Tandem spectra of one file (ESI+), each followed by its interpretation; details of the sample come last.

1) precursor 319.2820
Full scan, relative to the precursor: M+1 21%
strong (>30%): 103.0748 [C5H11O2+] 85.1008 [C6H13+]
medium (5-30%): 83.0849 [C6H11+] 86.8883 162.0123
-> Likely formula C18H38O4 ([M+H]+, ion C18H39O4+). It comes off at 0.0 min. Energy setting: 27.
Possible structures for C18H38O4 [M+H]+ (probability): 1-[2-[2-(2-methoxyethoxy)ethoxy]ethoxy]undecane, CCCCCCCCCCCOCCOCCOCCOC (0.11) | something else (0.89)

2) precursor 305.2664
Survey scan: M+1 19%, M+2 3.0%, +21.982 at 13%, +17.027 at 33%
strong (>30%): 89.0592
medium (5-30%): 85.1008 [C6H13+]
weak (<5%): 156.0313 144.1017 88.9259 161.0288 280.1105 87.0437 [C4H7O2+]
-> Likely formula C17H36O4 ([M+H]+, ion C17H37O4+). Likely class: Organooxygen compounds. It comes off at 0.0 min. Energy setting: 27.
Possible structures for C17H36O4 [M+H]+ (probability): CCCCCCCCCCOCCOCCOCC(C)O (in silico) (0.17) | CCCCCCCCCCOCCOCCOCCCO (in silico) (0.03) | something else (0.80)

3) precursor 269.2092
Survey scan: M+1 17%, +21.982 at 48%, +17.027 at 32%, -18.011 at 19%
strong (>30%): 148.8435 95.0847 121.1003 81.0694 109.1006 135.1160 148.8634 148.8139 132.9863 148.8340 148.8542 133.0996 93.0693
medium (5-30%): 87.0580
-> Unknown. It comes off at 0.1 min. Energy setting: 27.

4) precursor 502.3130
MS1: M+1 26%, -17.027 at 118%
strong (>30%): 133.1004 [C10H13+]
medium (5-30%): 149.0952 [C10H13O+] 171.1001 [C9H15O3+] 189.1109 [C9H17O4+] 148.8428 153.0900 [C9H13O2+] 148.8330 148.8528 147.0793 [C10H11O+] 127.0745 411.1164
weak (<5%): 81.0694 148.8613
-> [M+NH4]+ of C29H40O6; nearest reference CCCc1ccc(C2OC(C(O)CO)C3OC(c4ccc(CCC)cc4)OC(CCC)C3O2)cc1, or a close isomer. It comes off at 0.2 min. Energy setting: 27.

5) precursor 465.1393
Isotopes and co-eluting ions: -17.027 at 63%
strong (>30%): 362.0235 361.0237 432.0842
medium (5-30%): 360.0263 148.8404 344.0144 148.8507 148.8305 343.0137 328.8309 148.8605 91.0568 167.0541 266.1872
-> Unknown. It comes off at 0.3 min. Energy setting: 27.

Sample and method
Sample origin: Helicoverpa armigera
Mass spectrometer: Thermo Fusion Tribrid Orbitrap
Study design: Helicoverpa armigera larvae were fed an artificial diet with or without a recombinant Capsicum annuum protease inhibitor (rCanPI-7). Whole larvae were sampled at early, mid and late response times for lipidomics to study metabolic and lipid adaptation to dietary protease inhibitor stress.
Sample: material: whole larvae; treatment: artificial diet with rCanPI-7 protease inhibitor; time: late response (48 h); method: positive mode; medium: artificial diet
Title: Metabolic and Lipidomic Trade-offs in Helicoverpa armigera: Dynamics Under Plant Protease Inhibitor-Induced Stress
